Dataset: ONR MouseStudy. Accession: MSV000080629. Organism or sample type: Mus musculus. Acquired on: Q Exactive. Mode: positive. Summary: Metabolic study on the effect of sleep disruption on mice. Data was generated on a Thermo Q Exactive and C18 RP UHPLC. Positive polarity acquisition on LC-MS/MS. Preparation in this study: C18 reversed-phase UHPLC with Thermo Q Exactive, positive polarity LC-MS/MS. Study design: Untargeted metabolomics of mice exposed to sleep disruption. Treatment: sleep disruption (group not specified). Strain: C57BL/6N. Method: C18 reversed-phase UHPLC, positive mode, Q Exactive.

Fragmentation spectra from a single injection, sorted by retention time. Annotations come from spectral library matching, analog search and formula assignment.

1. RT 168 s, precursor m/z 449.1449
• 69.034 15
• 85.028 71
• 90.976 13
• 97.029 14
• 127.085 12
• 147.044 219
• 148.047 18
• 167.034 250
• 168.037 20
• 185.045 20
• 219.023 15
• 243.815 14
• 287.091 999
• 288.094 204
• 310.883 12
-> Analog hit: Liquiritin | O=C1CC(c2ccc(OC3OC(CO)C(O)C(O)C3O)cc2)Oc2cc(O)ccc21 | [M+H]+ | delta +30.0106 | +CH2O. Formula C22H24O10, [M+H]+. The link is tentative.
Peaks: 69.034 C4H5O+ | 85.028 C4H5O2+ | 147.044 C9H7O2+ | 167.034 C8H7O4+ | 287.091 C16H15O5+

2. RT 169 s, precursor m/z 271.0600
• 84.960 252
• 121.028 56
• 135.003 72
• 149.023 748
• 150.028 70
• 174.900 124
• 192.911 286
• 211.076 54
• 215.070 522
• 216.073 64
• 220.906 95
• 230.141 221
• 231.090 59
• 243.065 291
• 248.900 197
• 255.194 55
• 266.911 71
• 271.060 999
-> The ion is C15H11O5+. Possibly formed in the source. Confidence 1.00.
Peaks: 121.028 C7H5O2+ | 149.023 C8H5O3+ | 215.070 C13H11O3+ (loss of C2O2) | 243.065 C14H11O4+ (loss of CO) | 271.060 C15H11O5+ precursor

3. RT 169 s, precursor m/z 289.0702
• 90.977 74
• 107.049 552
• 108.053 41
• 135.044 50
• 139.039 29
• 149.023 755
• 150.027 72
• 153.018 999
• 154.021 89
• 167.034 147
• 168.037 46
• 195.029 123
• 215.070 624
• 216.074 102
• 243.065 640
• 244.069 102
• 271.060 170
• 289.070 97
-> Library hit: Dihydrokaempferol; C15H12O6; [M+H]+; O=C1c2c(O)cc(O)cc2OC(c2ccc(O)cc2)C1O. Compound class: Flavonoids.
Peaks: 107.049 C7H7O+ | 135.044 C8H7O2+ | 139.039 C7H7O3+ | 149.023 C8H5O3+ | 153.018 C7H5O4+ | 167.034 C8H7O4+ | 195.029 C9H7O5+ (loss of C6H6O) | 215.070 C13H11O3+ (loss of C2H2O3) | 243.065 C14H11O4+ (loss of CH2O2) | 271.060 C15H11O5+ (loss of H2O) | 289.070 C15H13O6+ precursor

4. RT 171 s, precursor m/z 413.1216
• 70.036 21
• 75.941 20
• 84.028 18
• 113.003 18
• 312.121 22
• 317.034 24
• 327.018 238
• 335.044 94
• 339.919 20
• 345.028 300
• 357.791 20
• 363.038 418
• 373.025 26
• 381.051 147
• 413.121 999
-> Unknown.

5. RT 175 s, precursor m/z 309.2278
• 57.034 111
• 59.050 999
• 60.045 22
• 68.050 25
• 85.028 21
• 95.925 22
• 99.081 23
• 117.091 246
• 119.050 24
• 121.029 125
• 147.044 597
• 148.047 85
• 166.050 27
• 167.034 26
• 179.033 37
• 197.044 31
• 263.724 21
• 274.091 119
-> Likely formula C15H32O6 ([M+H]+, ion C15H33O6+). Likely class: Organooxygen compounds. Confidence 0.91.
Peaks: 57.034 C3H5O+ | 59.050 C3H7O+ | 117.091 C6H13O2+
Chance of each structure for C15H32O6 [M+H]+: 0.28 PPG (5), CC(O)COC(C)COC(C)COC(C)COC(C)CO | 0.08 CC(O)COCC(C)OC(C)COCC(C)OC(C)CO | 0.04 CC(O)COC(C)COCC(C)OCC(C)OCC(C)O | 0.03 OCCCOCCCOCCCOCCCOCCCO | 0.57 not listed

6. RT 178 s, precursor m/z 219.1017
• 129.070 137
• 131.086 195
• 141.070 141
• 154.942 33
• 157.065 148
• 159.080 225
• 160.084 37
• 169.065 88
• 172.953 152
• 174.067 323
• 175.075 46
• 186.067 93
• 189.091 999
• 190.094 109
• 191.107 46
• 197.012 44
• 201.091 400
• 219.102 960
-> The ion is C13H15O3+. Confidence 1.00.
Peaks: 129.070 C10H9+ (loss of C3H6O3) | 131.086 C10H11+ (loss of C3H4O3) | 141.070 C11H9+ (loss of C2H6O3) | 157.065 C11H9O+ (loss of C2H6O2) | 159.080 C11H11O+ (loss of C2H4O2) | 169.065 C12H9O+ (loss of CH6O2) | 174.067 C11H10O2+• | 175.075 C11H11O2+ (loss of C2H4O) | 189.091 C12H13O2+ (loss of CH2O) | 191.107 C12H15O2+ (loss of CO) | 201.091 C13H13O2+ (loss of H2O) | 219.102 C13H15O3+ precursor

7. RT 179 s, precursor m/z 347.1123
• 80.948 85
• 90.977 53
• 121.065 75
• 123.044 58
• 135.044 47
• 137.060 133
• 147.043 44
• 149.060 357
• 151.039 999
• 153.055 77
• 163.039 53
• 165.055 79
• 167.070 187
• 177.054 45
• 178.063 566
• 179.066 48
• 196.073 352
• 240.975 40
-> Likely formula C18H18O7 ([M+H]+, ion C18H19O7+). Confidence 0.91.
Peaks: 121.065 C8H9O+ | 123.044 C7H7O2+ | 135.044 C8H7O2+ | 137.060 C8H9O2+ | 149.060 C9H9O2+ | 151.039 C8H7O3+ | 153.055 C8H9O3+ | 163.039 C9H7O3+ | 165.055 C9H9O3+ | 167.070 C9H11O3+ | 177.054 C10H9O3+ | 178.063 C10H10O3+• | 196.073 C10H12O4+•
Chance of each structure for C18H18O7 [M+H]+: 0.16 COc1cc(C(=O)C(CO)Oc2ccc(C=O)cc2OC)ccc1O (in silico) | 0.84 not listed

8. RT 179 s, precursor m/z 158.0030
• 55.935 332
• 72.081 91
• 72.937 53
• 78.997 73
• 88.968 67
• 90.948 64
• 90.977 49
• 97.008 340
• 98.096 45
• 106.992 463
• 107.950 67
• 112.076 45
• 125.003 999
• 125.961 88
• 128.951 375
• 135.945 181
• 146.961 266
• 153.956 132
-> Unassigned.

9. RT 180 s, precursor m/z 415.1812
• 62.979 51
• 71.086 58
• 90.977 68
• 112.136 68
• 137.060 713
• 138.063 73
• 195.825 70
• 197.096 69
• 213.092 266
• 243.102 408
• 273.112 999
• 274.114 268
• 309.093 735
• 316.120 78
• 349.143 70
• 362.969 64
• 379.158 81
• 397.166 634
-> Unassigned.

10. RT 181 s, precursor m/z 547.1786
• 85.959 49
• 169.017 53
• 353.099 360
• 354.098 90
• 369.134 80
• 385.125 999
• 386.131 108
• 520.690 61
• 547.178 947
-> Likely formula C25H32O12 ([M+Na]+, ion C25H32NaO12+). Likely class: Prenol lipids. Confidence 0.96.
Peaks: 353.099 C18H18NaO6+ | 369.134 C21H21O6+ | 385.125 C19H22NaO7+ | 547.178 C25H32NaO12+ precursor
Chance of each structure for C25H32O12 [M+Na]+: 0.50 Ligstroside, CC=C1C(OC2OC(CO)C(O)C(O)C2O)OC=C(C(=O)OC)C1CC(=O)OCCc1ccc(O)cc1 | 0.04 CC=C1C(OC2OC(CO)C(O)C(O)C2O)OC=C(C(=O)OC)C1CC(=O)Oc1ccccc1CCO | 0.46 not listed

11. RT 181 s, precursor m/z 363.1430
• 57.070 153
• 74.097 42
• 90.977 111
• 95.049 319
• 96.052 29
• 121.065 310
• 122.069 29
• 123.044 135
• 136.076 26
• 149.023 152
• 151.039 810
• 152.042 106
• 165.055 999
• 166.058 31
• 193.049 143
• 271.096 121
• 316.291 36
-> Likely formula C19H22O7 ([M+H]+, ion C19H23O7+). Likely class: Prenol lipids. Confidence 0.95.
Peaks: 57.070 C4H9+ | 95.049 C6H7O+ | 121.065 C8H9O+ | 123.044 C7H7O2+ | 149.023 C8H5O3+ | 151.039 C8H7O3+ | 165.055 C9H9O3+ | 193.049 C10H9O4+ | 271.096 C16H15O4+ (loss of C3H8O3)
Chance of each structure for C19H22O7 [M+H]+: 0.13 Ligstroside-aglycone, CC=C1C(O)OC=C(C(=O)OC)C1CC(=O)OCCc1ccc(O)cc1 | 0.87 not listed

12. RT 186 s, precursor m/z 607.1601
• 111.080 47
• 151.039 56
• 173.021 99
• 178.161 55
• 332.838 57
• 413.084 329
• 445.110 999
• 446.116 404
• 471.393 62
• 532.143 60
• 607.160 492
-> Likely formula C26H32O15 ([M+Na]+, ion C26H32NaO15+). Confidence 0.98.
Peaks: 111.080 C7H11O+ | 151.039 C8H7O3+ | 173.021 C8H6NaO3+ | 413.084 C19H18NaO9+ | 445.110 C20H22NaO10+ | 607.160 C26H32NaO15+ precursor
Chance of each structure for C26H32O15 [M+Na]+: 0.06 COC(=O)C1=COC(OC2OC(CO)C(O)C(O)C2O)C2C(CO)C(O)C(OC(=O)C=Cc3ccc(O)c(O)c3)C12 | 0.05 COC(=O)C1=COC(OC2OC(OC)C(O)C(O)C2O)C2C(CO)C(O)C(OC(=O)C=Cc3ccc(O)c(O)c3)C12 | 0.89 not listed

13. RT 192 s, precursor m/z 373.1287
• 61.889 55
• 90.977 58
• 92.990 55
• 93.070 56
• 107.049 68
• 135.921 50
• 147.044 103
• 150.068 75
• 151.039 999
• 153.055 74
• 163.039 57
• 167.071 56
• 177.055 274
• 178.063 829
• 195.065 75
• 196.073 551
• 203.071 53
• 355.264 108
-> The ion is C20H21O7+. Confidence 0.98.
Peaks: 93.070 C7H9+ | 107.049 C7H7O+ | 147.044 C9H7O2+ | 151.039 C8H7O3+ | 153.055 C8H9O3+ | 163.039 C9H7O3+ | 177.055 C10H9O3+ | 178.063 C10H10O3+• | 195.065 C10H11O4+ | 196.073 C10H12O4+• | 203.071 C12H11O3+

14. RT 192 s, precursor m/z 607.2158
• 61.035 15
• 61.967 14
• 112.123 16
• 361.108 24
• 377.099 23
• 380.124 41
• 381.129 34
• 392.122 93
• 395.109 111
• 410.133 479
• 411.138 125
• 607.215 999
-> Likely formula C31H36O11 ([M+Na]+, ion C31H36NaO11+). Likely class: 2-arylbenzofuran flavonoids. Confidence 0.96.
Peaks: 361.108 C22H17O5+ | 377.099 C20H18NaO6+ | 381.129 C20H22NaO6+ | 392.122 C21H21NaO6+• | 395.109 C20H20NaO7+ | 410.133 C21H23NaO7+• | 607.215 C31H36NaO11+ precursor
Chance of each structure for C31H36O11 [M+Na]+: 0.47 buddlenol B, COc1cc(C(O)C(CO)Oc2c(OC)cc(C3Oc4c(OC)cc(C=CCO)cc4C3CO)cc2OC)ccc1O | 0.53 not listed

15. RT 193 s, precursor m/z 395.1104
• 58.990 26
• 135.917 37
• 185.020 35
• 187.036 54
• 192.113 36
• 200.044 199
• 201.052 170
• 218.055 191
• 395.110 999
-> Likely formula C20H20O7 ([M+Na]+, ion C20H20NaO7+). Confidence 0.93.
Peaks: 187.036 C9H8NaO3+ | 200.044 C10H9NaO3+• | 201.052 C10H10NaO3+ | 218.055 C10H11NaO4+• | 395.110 C20H20NaO7+ precursor

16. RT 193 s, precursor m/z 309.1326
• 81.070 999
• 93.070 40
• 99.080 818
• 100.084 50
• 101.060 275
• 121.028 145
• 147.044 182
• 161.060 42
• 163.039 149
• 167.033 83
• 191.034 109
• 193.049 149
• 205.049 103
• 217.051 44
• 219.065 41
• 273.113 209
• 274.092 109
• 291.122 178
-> Likely formula C16H20O6 ([M+H]+, ion C16H21O6+). Confidence 0.93.
Peaks: 81.070 C6H9+ | 99.080 C6H11O+ | 101.060 C5H9O2+ | 121.028 C7H5O2+ | 147.044 C9H7O2+ | 161.060 C10H9O2+ | 163.039 C9H7O3+ | 191.034 C10H7O4+ | 193.049 C10H9O4+ | 205.049 C11H9O4+ | 219.065 C12H11O4+ (loss of C4H10O2) | 273.113 C16H17O4+ (loss of 2 H2O) | 291.122 C16H19O5+ (loss of H2O)
Chance of each structure for C16H20O6 [M+H]+: 0.08 CC1CCCC(O)CC(=O)Cc2cc(O)cc(O)c2C(=O)O1 | 0.04 CC1CCCC(CC(O)C2OC(=O)c3c(O)cc(O)cc32)O1 | 0.04 Curvulone C, CC1CCCC(CC(=O)c2c(O)cc(O)cc2CC(=O)O)O1 | 0.04 CC1CCCC(C(O)C2Cc3cc(O)cc(O)c3C(=O)O2)O1 (in silico) | 0.03 CC1CCCC(CC2OC(=O)c3c(O)cc(O)cc3C2O)O1 (in silico) | 0.77 not listed

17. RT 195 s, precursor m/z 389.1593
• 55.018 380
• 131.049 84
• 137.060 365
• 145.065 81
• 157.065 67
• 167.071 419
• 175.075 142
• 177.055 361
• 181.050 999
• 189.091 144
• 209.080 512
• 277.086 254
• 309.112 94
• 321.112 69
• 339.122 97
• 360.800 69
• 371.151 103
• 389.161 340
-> Likely formula C21H24O7 ([M+H]+, ion C21H25O7+). Likely class: Furanoid lignans. Confidence 0.72.
Peaks: 55.018 C3H3O+ | 131.049 C9H7O+ | 137.060 C8H9O2+ | 145.065 C10H9O+ | 157.065 C11H9O+ | 167.071 C9H11O3+ | 175.075 C11H11O2+ | 177.055 C10H9O3+ | 181.050 C9H9O4+ | 189.091 C12H13O2+ | 209.080 C11H13O4+ | 277.086 C18H13O3+ | 309.112 C19H17O4+ (loss of C2H8O3) | 321.112 C20H17O4+ (loss of CH8O3) | 339.122 C20H19O5+ (loss of CH6O2) | 389.161 C21H25O7+ precursor
Chance of each structure for C21H24O7 [M+H]+: 0.12 Medioresil, COc1cc(C2OCC3C(c4cc(OC)c(O)c(OC)c4)OCC23)ccc1O | 0.11 COc1cc(CC2COCC2C(=O)c2cc(OC)c(O)c(OC)c2)ccc1O (in silico) | 0.77 not listed

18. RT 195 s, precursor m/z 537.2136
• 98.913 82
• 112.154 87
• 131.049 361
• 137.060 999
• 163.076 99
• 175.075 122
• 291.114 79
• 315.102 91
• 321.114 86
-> Unassigned.

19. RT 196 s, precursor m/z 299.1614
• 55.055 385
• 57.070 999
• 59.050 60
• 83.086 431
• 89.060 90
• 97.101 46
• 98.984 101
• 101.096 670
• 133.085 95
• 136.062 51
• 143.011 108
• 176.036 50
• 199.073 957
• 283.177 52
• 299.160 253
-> [M+H]+ of Bis(2-butoxyethyl) hydrogen phosphate (C12H27O6P); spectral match. CCCCOCCOP(=O)(O)OCCOCCCC.
Peaks: 55.055 C4H7+ | 57.070 C4H9+ | 59.050 C3H7O+ | 83.086 C6H11+ | 98.984 H4O4P+ | 101.096 C6H13O+ | 143.011 C2H8O5P+ | 199.073 C6H16O5P+ | 299.160 C12H28O6P+ precursor

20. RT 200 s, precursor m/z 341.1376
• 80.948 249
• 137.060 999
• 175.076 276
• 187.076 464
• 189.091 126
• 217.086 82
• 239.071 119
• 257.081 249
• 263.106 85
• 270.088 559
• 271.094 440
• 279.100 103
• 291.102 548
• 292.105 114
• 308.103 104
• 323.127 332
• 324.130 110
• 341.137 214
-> The ion is C20H21O5+. Likely class: Furanoid lignans. Confidence 1.00.
Peaks: 137.060 C8H9O2+ | 175.076 C11H11O2+ | 187.076 C12H11O2+ | 189.091 C12H13O2+ | 217.086 C13H13O3+ | 239.071 C15H11O3+ | 257.081 C15H13O4+ (loss of C5H8O) | 263.106 C18H15O2+ (loss of C2H6O3) | 270.088 C16H14O4+• | 291.102 C19H15O3+ (loss of CH6O2) | 308.103 C19H16O4+• | 323.127 C20H19O4+ (loss of H2O) | 341.137 C20H21O5+ precursor

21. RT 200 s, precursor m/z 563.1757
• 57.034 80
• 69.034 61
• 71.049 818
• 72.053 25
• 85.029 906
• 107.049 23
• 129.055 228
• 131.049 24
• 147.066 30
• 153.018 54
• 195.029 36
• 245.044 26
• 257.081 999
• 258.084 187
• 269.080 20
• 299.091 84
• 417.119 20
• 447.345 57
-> Likely formula C27H30O13 ([M+H]+, ion C27H31O13+). Likely class: Flavonoids. Confidence 0.99.
Peaks: 57.034 C3H5O+ | 69.034 C4H5O+ | 71.049 C4H7O+ | 85.029 C4H5O2+ | 129.055 C6H9O3+ | 153.018 C7H5O4+ | 257.081 C15H13O4+ | 299.091 C17H15O5+

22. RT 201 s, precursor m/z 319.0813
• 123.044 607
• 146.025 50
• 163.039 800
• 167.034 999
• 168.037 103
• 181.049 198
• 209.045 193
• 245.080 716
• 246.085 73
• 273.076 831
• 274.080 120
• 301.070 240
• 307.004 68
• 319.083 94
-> [M+H]+ of C16H14O7: COc1cc(O)c2c(c1)OC(c1ccc(O)c(O)c1)C(O)C2=O, or an isomer much like it. Likely class: Flavonoids. Confidence 0.92.
Peaks: 123.044 C7H7O2+ | 163.039 C9H7O3+ | 167.034 C8H7O4+ | 181.049 C9H9O4+ | 209.045 C10H9O5+ | 245.080 C14H13O4+ (loss of C2H2O3) | 273.076 C15H13O5+ (loss of CH2O2) | 301.070 C16H13O6+ (loss of H2O) | 319.083 C16H15O7+ precursor
Chance of each structure for C16H14O7 [M+H]+: 0.38 COc1cc(O)c2c(c1)OC(c1ccc(O)c(O)c1)C(O)C2=O | 0.11 Cc1c(O)cc2c(c1O)C(=O)C(O)C(c1ccc(O)c(O)c1)O2 | 0.05 Cc1c(O)cc(O)c2c1OC(c1ccc(O)c(O)c1)C(O)C2=O | 0.46 not listed

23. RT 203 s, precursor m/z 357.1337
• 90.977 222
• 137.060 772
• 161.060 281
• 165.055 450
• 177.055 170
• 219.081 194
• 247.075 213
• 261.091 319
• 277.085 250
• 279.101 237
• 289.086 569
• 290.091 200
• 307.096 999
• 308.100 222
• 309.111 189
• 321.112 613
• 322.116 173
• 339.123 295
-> The ion is C20H21O6+. Confidence 1.00.
Peaks: 137.060 C8H9O2+ | 161.060 C10H9O2+ | 165.055 C9H9O3+ | 177.055 C10H9O3+ | 219.081 C16H11O+ | 247.075 C17H11O2+ | 261.091 C18H13O2+ (loss of C2H8O4) | 277.085 C18H13O3+ (loss of C2H8O3) | 279.101 C18H15O3+ (loss of C2H6O3) | 289.086 C19H13O3+ (loss of CH8O3) | 307.096 C19H15O4+ (loss of CH6O2) | 309.111 C19H17O4+ (loss of CH4O2) | 321.112 C20H17O4+ (loss of 2 H2O) | 339.123 C20H19O5+ (loss of H2O)

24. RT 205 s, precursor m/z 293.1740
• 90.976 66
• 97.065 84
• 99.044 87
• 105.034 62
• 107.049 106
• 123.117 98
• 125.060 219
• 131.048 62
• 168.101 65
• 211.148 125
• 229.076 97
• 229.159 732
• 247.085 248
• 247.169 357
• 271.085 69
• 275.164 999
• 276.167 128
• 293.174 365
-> The ion is C17H25O4+. Confidence 0.98.
Peaks: 97.065 C6H9O+ | 99.044 C5H7O2+ | 105.034 C7H5O+ | 107.049 C7H7O+ | 123.117 C9H15+ | 125.060 C7H9O2+ | 131.048 C9H7O+ | 211.148 C16H19+ (loss of CH6O4) | 229.159 C16H21O+ (loss of CH2O2 + H2O) | 247.169 C16H23O2+ (loss of CH2O2) | 275.164 C17H23O3+ (loss of H2O) | 293.174 C17H25O4+ precursor
Chance of each structure for C17H24O4 [M+H]+: 0.10 CC1(C(=O)O)CCCC2(C)C3CCC(=O)C=C3C(O)CC12 | 0.90 not listed

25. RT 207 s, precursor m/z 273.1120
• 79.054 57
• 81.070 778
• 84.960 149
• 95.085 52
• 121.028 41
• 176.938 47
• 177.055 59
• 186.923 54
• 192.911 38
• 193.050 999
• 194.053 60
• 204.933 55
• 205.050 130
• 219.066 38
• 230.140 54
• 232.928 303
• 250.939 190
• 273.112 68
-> The ion is C16H17O4+. Confidence 0.99.
Peaks: 79.054 C6H7+ | 81.070 C6H9+ | 95.085 C7H11+ | 121.028 C7H5O2+ | 177.055 C10H9O3+ (loss of C6H8O) | 193.050 C10H9O4+ (loss of C6H8) | 205.050 C11H9O4+ (loss of C5H8) | 273.112 C16H17O4+ precursor

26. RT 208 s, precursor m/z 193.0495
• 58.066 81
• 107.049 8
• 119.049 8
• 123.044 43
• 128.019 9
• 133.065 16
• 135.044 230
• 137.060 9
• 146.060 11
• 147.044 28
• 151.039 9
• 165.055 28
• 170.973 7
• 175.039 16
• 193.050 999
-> The ion is C10H9O4+. Confidence 1.00. Possibly an in-source product of 25.
Peaks: 123.044 C7H7O2+ (loss of C3H2O2) | 135.044 C8H7O2+ (loss of C2H2O2) | 147.044 C9H7O2+ (loss of CH2O2) | 165.055 C9H9O3+ (loss of CO) | 175.039 C10H7O3+ (loss of H2O) | 193.050 C10H9O4+ precursor

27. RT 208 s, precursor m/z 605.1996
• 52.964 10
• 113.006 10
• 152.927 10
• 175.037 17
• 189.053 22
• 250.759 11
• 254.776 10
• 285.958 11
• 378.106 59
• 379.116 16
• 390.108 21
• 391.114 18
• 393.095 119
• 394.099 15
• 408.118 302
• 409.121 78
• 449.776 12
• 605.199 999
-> Likely formula C31H34O11 ([M+Na]+, ion C31H34NaO11+). Likely class: 2-arylbenzofuran flavonoids. Confidence 0.97.
Peaks: 175.037 C8H8NaO3+ | 189.053 C9H10NaO3+ | 378.106 C20H19NaO6+• | 391.114 C21H20NaO6+ | 408.118 C21H21NaO7+• | 605.199 C31H34NaO11+ precursor
Chance of each structure for C31H34O11 [M+Na]+: 0.48 buddlenol A, COc1cc(C(O)C(CO)Oc2c(OC)cc(C3Oc4c(OC)cc(C=CC=O)cc4C3CO)cc2OC)ccc1O | 0.52 not listed

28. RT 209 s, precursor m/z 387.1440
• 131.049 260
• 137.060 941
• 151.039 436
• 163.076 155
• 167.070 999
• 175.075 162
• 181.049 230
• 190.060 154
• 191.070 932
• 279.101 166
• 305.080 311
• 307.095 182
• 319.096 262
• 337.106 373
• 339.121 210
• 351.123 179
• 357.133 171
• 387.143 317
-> The ion is C21H23O7+. Confidence 1.00.
Peaks: 131.049 C9H7O+ | 137.060 C8H9O2+ | 151.039 C8H7O3+ | 163.076 C10H11O2+ | 167.070 C9H11O3+ | 175.075 C11H11O2+ | 181.049 C9H9O4+ | 191.070 C11H11O3+ | 279.101 C18H15O3+ | 305.080 C19H13O4+ (loss of C2H10O3) | 307.095 C19H15O4+ (loss of C2H8O3) | 319.096 C20H15O4+ (loss of CH8O3) | 337.106 C20H17O5+ (loss of CH6O2) | 339.121 C20H19O5+ (loss of CH4O2) | 351.123 C21H19O5+ (loss of 2 H2O) | 357.133 C20H21O6+ (loss of CH2O) | 387.143 C21H23O7+ precursor

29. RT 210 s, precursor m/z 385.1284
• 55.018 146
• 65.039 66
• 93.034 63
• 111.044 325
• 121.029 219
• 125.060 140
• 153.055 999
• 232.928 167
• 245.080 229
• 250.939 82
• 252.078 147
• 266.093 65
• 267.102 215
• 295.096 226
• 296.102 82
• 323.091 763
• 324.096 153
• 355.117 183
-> The ion is C21H21O7+. Confidence 1.00.
Peaks: 55.018 C3H3O+ | 65.039 C5H5+ | 93.034 C6H5O+ | 111.044 C6H7O2+ | 121.029 C7H5O2+ | 125.060 C7H9O2+ | 153.055 C8H9O3+ | 245.080 C14H13O4+ | 252.078 C16H12O3+• | 267.102 C17H15O3+ | 295.096 C18H15O4+ (loss of C3H6O3) | 323.091 C19H15O5+ (loss of C2H6O2) | 355.117 C20H19O6+ (loss of CH2O)
